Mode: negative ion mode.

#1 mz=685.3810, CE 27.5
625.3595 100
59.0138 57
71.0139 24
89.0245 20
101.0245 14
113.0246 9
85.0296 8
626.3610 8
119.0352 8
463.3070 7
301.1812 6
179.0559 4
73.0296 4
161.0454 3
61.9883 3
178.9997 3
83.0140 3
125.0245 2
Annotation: Composition C35H57O13-; not identified further. Class: Steroids and steroid derivatives. Estimated probability 0.95.
Assigned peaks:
  m/z 625.3595 C33H53O11-
  m/z 463.3070 C27H43O6-
  m/z 301.1812 C19H25O3-
  m/z 119.0352 C4H7O4-
  m/z 113.0246 C5H5O3-
  m/z 101.0245 C4H5O3-
  m/z 89.0245 C3H5O3-
  m/z 85.0296 C4H5O2-
  m/z 71.0139 C3H3O2-
  m/z 59.0138 C2H3O2-

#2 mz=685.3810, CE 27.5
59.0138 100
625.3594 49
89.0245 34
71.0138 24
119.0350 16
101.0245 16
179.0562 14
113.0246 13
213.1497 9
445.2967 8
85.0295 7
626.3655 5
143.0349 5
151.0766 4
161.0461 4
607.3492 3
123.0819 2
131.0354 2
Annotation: Composition C35H57O13-; not identified further. Estimated probability 0.95.
Assigned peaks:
  m/z 625.3594 C33H53O11-
  m/z 445.2967 C27H41O5-
  m/z 213.1497 C12H21O3-
  m/z 179.0562 C6H11O6-
  m/z 161.0461 C6H9O5-
  m/z 151.0766 C9H11O2-
  m/z 143.0349 C6H7O4-
  m/z 119.0350 C4H7O4-
  m/z 113.0246 C5H5O3-
  m/z 101.0245 C4H5O3-
  m/z 89.0245 C3H5O3-
  m/z 85.0295 C4H5O2-
  m/z 71.0138 C3H3O2-
  m/z 59.0138 C2H3O2-

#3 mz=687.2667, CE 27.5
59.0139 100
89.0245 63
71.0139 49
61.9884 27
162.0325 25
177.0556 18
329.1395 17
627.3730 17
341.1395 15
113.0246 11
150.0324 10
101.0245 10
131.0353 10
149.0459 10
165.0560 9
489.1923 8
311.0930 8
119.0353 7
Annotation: Composition C35H43O14-; not identified further. Estimated probability 0.97.
Assigned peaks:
  m/z 489.1923 C29H29O7-
  m/z 341.1395 C20H21O5-
  m/z 329.1395 C19H21O5-
  m/z 311.0930 C18H15O5-
  m/z 177.0556 C10H9O3-
  m/z 165.0560 C9H9O3-
  m/z 162.0325 C9H6O3-•
  m/z 150.0324 C8H6O3-•
  m/z 149.0459 C5H9O5-
  m/z 131.0353 C5H7O4-
  m/z 119.0353 C4H7O4-
  m/z 113.0246 C5H5O3-
  m/z 101.0245 C4H5O3-
  m/z 89.0245 C3H5O3-
  m/z 71.0139 C3H3O2-
  m/z 59.0139 C2H3O2-

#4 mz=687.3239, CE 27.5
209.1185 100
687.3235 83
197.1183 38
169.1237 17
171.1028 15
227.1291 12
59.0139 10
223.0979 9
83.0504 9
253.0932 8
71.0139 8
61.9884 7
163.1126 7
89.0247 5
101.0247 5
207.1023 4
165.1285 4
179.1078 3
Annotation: C33H51O15-; most likely C33H52O15 as [M-H]-. No structure assigned. Estimated probability 0.80.
Assigned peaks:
  m/z 687.3235 C33H51O15- precursor
  m/z 253.0932 C9H17O8-
  m/z 227.1291 C12H19O4-
  m/z 223.0979 C12H15O4-
  m/z 209.1185 C12H17O3-
  m/z 197.1183 C11H17O3-
  m/z 171.1028 C9H15O3-
  m/z 169.1237 C10H17O2-
  m/z 163.1126 C11H15O-
  m/z 101.0247 C4H5O3-
  m/z 89.0247 C3H5O3-
  m/z 83.0504 C5H7O-
  m/z 71.0139 C3H3O2-
  m/z 59.0139 C2H3O2-

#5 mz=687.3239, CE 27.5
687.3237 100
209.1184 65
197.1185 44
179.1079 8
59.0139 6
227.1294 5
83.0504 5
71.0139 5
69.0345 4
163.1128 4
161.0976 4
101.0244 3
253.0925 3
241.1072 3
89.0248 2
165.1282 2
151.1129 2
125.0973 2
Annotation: C33H51O15-; most likely C33H52O15 as [M-H]-. No structure assigned. Estimated probability 0.86.
Assigned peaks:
  m/z 687.3237 C33H51O15- precursor
  m/z 253.0925 C9H17O8-
  m/z 227.1294 C12H19O4-
  m/z 209.1184 C12H17O3-
  m/z 197.1185 C11H17O3-
  m/z 179.1079 C11H15O2-
  m/z 163.1128 C11H15O-
  m/z 161.0976 C11H13O-
  m/z 101.0244 C4H5O3-
  m/z 83.0504 C5H7O-
  m/z 71.0139 C3H3O2-
  m/z 69.0345 C4H5O-
  m/z 59.0139 C2H3O2-

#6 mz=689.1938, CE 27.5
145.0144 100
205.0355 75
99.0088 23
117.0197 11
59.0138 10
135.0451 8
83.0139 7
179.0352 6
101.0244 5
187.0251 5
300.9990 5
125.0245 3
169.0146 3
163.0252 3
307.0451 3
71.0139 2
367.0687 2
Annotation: Best formula C29H38O19 as [M-H]-; not identified further.
Assigned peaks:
  m/z 205.0355 C7H9O7-
  m/z 187.0251 C7H7O6-
  m/z 179.0352 C9H7O4-
  m/z 145.0144 C5H5O5-
  m/z 135.0451 C8H7O2-
  m/z 117.0197 C4H5O4-
  m/z 101.0244 C4H5O3-
  m/z 99.0088 C4H3O3-
  m/z 83.0139 C4H3O2-
  m/z 59.0138 C2H3O2-

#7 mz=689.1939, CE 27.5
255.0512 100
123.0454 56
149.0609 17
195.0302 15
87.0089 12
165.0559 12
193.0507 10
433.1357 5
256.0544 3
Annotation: Tentative composition C29H37O19-. Estimated probability 0.64.
Candidates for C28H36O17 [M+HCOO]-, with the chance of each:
  COc1cc(O)c(OC2OC(CO)C(O)C(O)C2O)c(OC)c1C(=O)OCc1ccccc1OC1OC(CO)C(O)C(O)C1O 27%
  not listed 73%
Assigned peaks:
  m/z 433.1357 C18H25O12-
  m/z 255.0512 C11H11O7-
  m/z 195.0302 C9H7O5-
  m/z 193.0507 C10H9O4-
  m/z 165.0559 C9H9O3-
  m/z 149.0609 C9H9O2-
  m/z 123.0454 C7H7O2-
  m/z 87.0089 C3H3O3-

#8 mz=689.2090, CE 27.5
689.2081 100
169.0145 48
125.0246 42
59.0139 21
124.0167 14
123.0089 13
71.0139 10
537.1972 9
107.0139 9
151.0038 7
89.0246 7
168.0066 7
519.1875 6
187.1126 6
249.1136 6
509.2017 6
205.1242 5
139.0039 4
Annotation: C33H37O16-; most likely C33H38O16 as [M-H]-. No structure assigned. Estimated probability 0.93.
Assigned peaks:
  m/z 689.2081 C33H37O16- precursor
  m/z 537.1972 C26H33O12-
  m/z 519.1875 C26H31O11-
  m/z 509.2017 C25H33O11-
  m/z 249.1136 C14H17O4-
  m/z 205.1242 C13H17O2-
  m/z 187.1126 C13H15O-
  m/z 169.0145 C7H5O5-
  m/z 168.0066 C7H4O5-•
  m/z 125.0246 C6H5O3-
  m/z 124.0167 C6H4O3-•
  m/z 89.0246 C3H5O3-
  m/z 71.0139 C3H3O2-
  m/z 59.0139 C2H3O2-

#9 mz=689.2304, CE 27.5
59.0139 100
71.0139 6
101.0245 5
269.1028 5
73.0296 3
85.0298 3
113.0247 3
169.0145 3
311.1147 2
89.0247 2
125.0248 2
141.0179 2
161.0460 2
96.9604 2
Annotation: Composition C30H41O18-; not identified further. Estimated probability 0.97.
Assigned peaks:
  m/z 269.1028 C13H17O6-
  m/z 101.0245 C4H5O3-
  m/z 71.0139 C3H3O2-
  m/z 59.0139 C2H3O2-

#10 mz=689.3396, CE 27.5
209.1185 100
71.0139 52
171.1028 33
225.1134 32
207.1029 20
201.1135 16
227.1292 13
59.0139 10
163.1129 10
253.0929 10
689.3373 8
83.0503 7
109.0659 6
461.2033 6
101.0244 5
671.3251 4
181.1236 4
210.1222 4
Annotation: Tentative composition C33H53O15-. Estimated probability 0.81.
Assigned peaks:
  m/z 689.3373 C33H53O15- precursor
  m/z 461.2033 C21H33O11-
  m/z 253.0929 C9H17O8-
  m/z 227.1292 C12H19O4-
  m/z 225.1134 C12H17O4-
  m/z 209.1185 C12H17O3-
  m/z 207.1029 C12H15O3-
  m/z 201.1135 C10H17O4-
  m/z 181.1236 C11H17O2-
  m/z 171.1028 C9H15O3-
  m/z 163.1129 C11H15O-
  m/z 109.0659 C7H9O-
  m/z 101.0244 C4H5O3-
  m/z 83.0503 C5H7O-
  m/z 71.0139 C3H3O2-
  m/z 59.0139 C2H3O2-

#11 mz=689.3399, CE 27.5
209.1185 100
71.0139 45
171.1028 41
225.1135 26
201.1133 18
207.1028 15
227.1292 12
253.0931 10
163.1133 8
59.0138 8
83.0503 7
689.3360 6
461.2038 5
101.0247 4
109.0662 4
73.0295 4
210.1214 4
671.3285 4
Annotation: Tentative composition C33H53O15-. Estimated probability 0.81.
Assigned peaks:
  m/z 689.3360 C33H53O15- precursor
  m/z 461.2038 C21H33O11-
  m/z 253.0931 C9H17O8-
  m/z 227.1292 C12H19O4-
  m/z 225.1135 C12H17O4-
  m/z 209.1185 C12H17O3-
  m/z 207.1028 C12H15O3-
  m/z 201.1133 C10H17O4-
  m/z 171.1028 C9H15O3-
  m/z 163.1133 C11H15O-
  m/z 109.0662 C7H9O-
  m/z 101.0247 C4H5O3-
  m/z 83.0503 C5H7O-
  m/z 71.0139 C3H3O2-
  m/z 59.0138 C2H3O2-

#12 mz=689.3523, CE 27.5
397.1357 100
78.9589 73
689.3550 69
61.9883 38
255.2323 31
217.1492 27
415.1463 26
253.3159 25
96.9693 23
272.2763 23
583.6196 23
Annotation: No confident match or formula.

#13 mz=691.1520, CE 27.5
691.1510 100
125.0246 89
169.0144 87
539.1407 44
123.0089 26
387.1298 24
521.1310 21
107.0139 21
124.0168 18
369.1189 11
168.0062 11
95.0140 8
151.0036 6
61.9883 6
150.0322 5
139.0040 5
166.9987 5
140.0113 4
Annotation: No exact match. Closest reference: 1,2,6-Trigalloylglucose, O=C(OCC1OC(OC(=O)c2cc(O)c(O)c(O)c2)C(OC(=O)c2cc(O)c(O)c(O)c2)C(O)C1O)c1cc(O)c(O)c(O)c1 ([M-H]- 635.0890), shifted by +56.0626 (+C4H8). So [M-H]- of C31H32O18. The link is tentative. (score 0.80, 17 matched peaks).
Assigned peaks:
  m/z 691.1510 C31H31O18- precursor
  m/z 521.1310 C24H25O13-
  m/z 369.1189 C17H21O9-
  m/z 169.0144 C7H5O5-
  m/z 168.0062 C7H4O5-•
  m/z 125.0246 C6H5O3-
  m/z 124.0168 C6H4O3-•

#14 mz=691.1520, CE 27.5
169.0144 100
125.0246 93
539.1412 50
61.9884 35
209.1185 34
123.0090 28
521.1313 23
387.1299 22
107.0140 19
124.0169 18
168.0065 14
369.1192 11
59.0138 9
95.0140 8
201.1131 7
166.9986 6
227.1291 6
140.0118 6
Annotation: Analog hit: 1,2,6-Trigalloylglucose | O=C(OCC1OC(OC(=O)c2cc(O)c(O)c(O)c2)C(OC(=O)c2cc(O)c(O)c(O)c2)C(O)C1O)c1cc(O)c(O)c(O)c1 | [M-H]- | delta +56.0626 | +C4H8. Ion C31H31O18-, neutral C31H32O18. The link is tentative.
Assigned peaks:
  m/z 521.1313 C24H25O13-
  m/z 369.1192 C17H21O9-
  m/z 169.0144 C7H5O5-
  m/z 168.0065 C7H4O5-•
  m/z 125.0246 C6H5O3-
  m/z 124.0169 C6H4O3-•

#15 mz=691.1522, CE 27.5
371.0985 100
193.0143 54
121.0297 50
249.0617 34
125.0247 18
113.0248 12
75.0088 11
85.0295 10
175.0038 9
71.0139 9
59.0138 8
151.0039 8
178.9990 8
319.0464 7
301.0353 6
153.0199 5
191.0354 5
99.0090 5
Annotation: Best formula C31H32O18 as [M-H]-; not identified further.
Assigned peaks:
  m/z 371.0985 C16H19O10-
  m/z 319.0464 C15H11O8-
  m/z 301.0353 C15H9O7-
  m/z 249.0617 C9H13O8-
  m/z 193.0143 C9H5O5-
  m/z 191.0354 C10H7O4-
  m/z 153.0199 C7H5O4-
  m/z 125.0247 C6H5O3-
  m/z 121.0297 C7H5O2-
  m/z 113.0248 C5H5O3-
  m/z 99.0090 C4H3O3-
  m/z 85.0295 C4H5O2-
  m/z 75.0088 C2H3O3-
  m/z 71.0139 C3H3O2-
  m/z 59.0138 C2H3O2-

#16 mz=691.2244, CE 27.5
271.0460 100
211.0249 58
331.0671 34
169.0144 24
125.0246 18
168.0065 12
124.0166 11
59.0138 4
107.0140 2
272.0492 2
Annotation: Tentative composition C33H39O16-. Estimated probability 0.51.
Assigned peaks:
  m/z 331.0671 C13H15O10-
  m/z 271.0460 C11H11O8-
  m/z 211.0249 C9H7O6-
  m/z 169.0144 C7H5O5-
  m/z 168.0065 C7H4O5-•
  m/z 125.0246 C6H5O3-
  m/z 124.0166 C6H4O3-•

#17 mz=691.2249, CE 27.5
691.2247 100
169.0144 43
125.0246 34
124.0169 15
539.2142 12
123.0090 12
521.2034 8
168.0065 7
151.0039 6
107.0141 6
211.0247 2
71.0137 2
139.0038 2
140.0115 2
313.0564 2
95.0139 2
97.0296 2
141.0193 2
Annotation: C33H39O16-; most likely C33H40O16 as [M-H]-. No structure assigned. Estimated probability 0.95.
Assigned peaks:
  m/z 691.2247 C33H39O16- precursor
  m/z 539.2142 C26H35O12-
  m/z 521.2034 C26H33O11-
  m/z 313.0564 C13H13O9-
  m/z 211.0247 C9H7O6-
  m/z 169.0144 C7H5O5-
  m/z 168.0065 C7H4O5-•
  m/z 125.0246 C6H5O3-
  m/z 124.0169 C6H4O3-•
  m/z 95.0139 C5H3O2-
  m/z 71.0137 C3H3O2-

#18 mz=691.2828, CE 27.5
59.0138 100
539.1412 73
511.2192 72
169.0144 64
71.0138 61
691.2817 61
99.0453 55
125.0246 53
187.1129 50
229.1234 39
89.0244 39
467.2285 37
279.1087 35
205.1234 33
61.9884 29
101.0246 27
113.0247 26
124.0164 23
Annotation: Composition C31H47O17-; not identified further. Estimated probability 0.95.
Assigned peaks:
  m/z 691.2817 C31H47O17- precursor
  m/z 511.2192 C25H35O11-
  m/z 467.2285 C24H35O9-
  m/z 279.1087 C11H19O8-
  m/z 229.1234 C15H17O2-
  m/z 205.1234 C13H17O2-
  m/z 187.1129 C13H15O-
  m/z 169.0144 C7H5O5-
  m/z 125.0246 C6H5O3-
  m/z 124.0164 C6H4O3-•
  m/z 113.0247 C5H5O3-
  m/z 101.0246 C4H5O3-
  m/z 99.0453 C5H7O2-
  m/z 89.0244 C3H5O3-
  m/z 71.0138 C3H3O2-
  m/z 59.0138 C2H3O2-

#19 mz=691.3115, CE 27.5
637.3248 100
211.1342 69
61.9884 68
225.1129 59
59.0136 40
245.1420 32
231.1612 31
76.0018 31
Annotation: No annotation.

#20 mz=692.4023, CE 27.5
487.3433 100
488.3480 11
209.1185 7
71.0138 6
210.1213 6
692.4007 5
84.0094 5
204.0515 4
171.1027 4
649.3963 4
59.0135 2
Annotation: Not annotated.

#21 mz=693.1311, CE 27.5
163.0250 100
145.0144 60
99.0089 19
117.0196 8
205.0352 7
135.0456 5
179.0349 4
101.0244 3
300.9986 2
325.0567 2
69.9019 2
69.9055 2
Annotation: Ion C30H29O19-; neutral C30H30O19, RDBE 16; structure open.
Assigned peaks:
  m/z 205.0352 C7H9O7-
  m/z 163.0250 C5H7O6-
  m/z 145.0144 C5H5O5-
  m/z 135.0456 C8H7O2-
  m/z 117.0196 C4H5O4-
  m/z 99.0089 C4H3O3-

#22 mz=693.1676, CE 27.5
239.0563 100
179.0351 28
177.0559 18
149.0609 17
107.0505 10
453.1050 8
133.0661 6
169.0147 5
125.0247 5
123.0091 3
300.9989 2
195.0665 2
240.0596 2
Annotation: Tentative composition C31H33O18-. Estimated probability 0.64.
Assigned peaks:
  m/z 453.1050 C20H21O12-
  m/z 239.0563 C11H11O6-
  m/z 179.0351 C9H7O4-
  m/z 177.0559 C10H9O3-
  m/z 169.0147 C7H5O5-
  m/z 149.0609 C9H9O2-
  m/z 133.0661 C9H9O-
  m/z 125.0247 C6H5O3-
  m/z 107.0505 C7H7O-

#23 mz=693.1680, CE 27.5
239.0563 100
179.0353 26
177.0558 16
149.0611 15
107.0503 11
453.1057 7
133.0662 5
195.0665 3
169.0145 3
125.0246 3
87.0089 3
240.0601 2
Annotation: Tentative composition C31H33O18-. Estimated probability 0.64.
Assigned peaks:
  m/z 453.1057 C20H21O12-
  m/z 239.0563 C11H11O6-
  m/z 179.0353 C9H7O4-
  m/z 177.0558 C10H9O3-
  m/z 149.0611 C9H9O2-
  m/z 133.0662 C9H9O-
  m/z 107.0503 C7H7O-

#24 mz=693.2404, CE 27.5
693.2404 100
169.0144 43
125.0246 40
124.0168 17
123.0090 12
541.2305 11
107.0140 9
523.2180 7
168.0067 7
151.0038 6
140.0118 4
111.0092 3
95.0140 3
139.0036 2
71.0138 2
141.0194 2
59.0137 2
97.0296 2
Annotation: C33H41O16-; most likely C33H42O16 as [M-H]-. No structure assigned. Estimated probability 0.98.
Assigned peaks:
  m/z 693.2404 C33H41O16- precursor
  m/z 541.2305 C26H37O12-
  m/z 523.2180 C26H35O11-
  m/z 169.0144 C7H5O5-
  m/z 168.0067 C7H4O5-•
  m/z 141.0194 C6H5O4-
  m/z 125.0246 C6H5O3-
  m/z 124.0168 C6H4O3-•
  m/z 111.0092 C5H3O3-
  m/z 95.0140 C5H3O2-
  m/z 71.0138 C3H3O2-

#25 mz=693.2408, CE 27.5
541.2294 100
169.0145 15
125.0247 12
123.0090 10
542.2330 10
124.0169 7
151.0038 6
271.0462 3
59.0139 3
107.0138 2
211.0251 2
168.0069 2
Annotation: Level 3: related to the [M-H]- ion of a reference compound, CCCCC(OC1OC(COC(=O)c2cc(O)c(O)c(O)c2)C(OC(=O)c2cc(O)c(O)c(O)c2)C(O)C1O)C(C)CC(=O)O, with +C4H6 (+54.0470 Da). Likely C33H42O16, observed as [M-H]-. The link is tentative.
Assigned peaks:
  m/z 541.2294 C26H37O12-
  m/z 271.0462 C11H11O8-
  m/z 211.0251 C9H7O6-
  m/z 169.0145 C7H5O5-
  m/z 125.0247 C6H5O3-
  m/z 59.0139 C2H3O2-

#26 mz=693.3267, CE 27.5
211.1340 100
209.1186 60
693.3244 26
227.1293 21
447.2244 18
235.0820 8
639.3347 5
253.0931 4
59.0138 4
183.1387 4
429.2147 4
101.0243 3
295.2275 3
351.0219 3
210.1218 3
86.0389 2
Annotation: No annotation.

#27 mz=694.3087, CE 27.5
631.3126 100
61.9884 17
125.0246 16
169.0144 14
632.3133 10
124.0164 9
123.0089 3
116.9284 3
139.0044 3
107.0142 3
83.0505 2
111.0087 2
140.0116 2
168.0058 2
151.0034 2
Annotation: Unknown.

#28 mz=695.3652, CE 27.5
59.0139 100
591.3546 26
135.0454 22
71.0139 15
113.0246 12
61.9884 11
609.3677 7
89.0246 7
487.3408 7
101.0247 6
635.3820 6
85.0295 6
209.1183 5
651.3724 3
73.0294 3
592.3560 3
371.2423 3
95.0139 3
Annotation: Composition C36H55O13-; not identified further. Estimated probability 0.99.
Assigned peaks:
  m/z 609.3677 C33H53O10-
  m/z 591.3546 C33H51O9-
  m/z 209.1183 C12H17O3-
  m/z 135.0454 C8H7O2-
  m/z 113.0246 C5H5O3-
  m/z 101.0247 C4H5O3-
  m/z 89.0246 C3H5O3-
  m/z 85.0295 C4H5O2-
  m/z 71.0139 C3H3O2-
  m/z 59.0139 C2H3O2-

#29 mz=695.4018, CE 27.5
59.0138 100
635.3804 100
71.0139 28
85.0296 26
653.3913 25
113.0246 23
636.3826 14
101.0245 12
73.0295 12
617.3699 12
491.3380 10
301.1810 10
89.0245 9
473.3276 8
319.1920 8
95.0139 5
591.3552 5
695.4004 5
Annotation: Composition C37H59O12-; not identified further. Estimated probability 0.98.
Assigned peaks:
  m/z 695.4004 C37H59O12- precursor
  m/z 653.3913 C35H57O11-
  m/z 635.3804 C35H55O10-
  m/z 617.3699 C35H53O9-
  m/z 591.3552 C33H51O9-
  m/z 491.3380 C29H47O6-
  m/z 473.3276 C29H45O5-
  m/z 319.1920 C19H27O4-
  m/z 301.1810 C19H25O3-
  m/z 113.0246 C5H5O3-
  m/z 101.0245 C4H5O3-
  m/z 95.0139 C5H3O2-
  m/z 89.0245 C3H5O3-
  m/z 85.0296 C4H5O2-
  m/z 73.0295 C3H5O2-
  m/z 71.0139 C3H3O2-
  m/z 59.0138 C2H3O2-

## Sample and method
Study organism: Stachyurus yunnanensis
Acquired on: Q Exactive
Project: Reference metabolome of Stachyurus yunnanensis, several tissues, redundant spectra removed
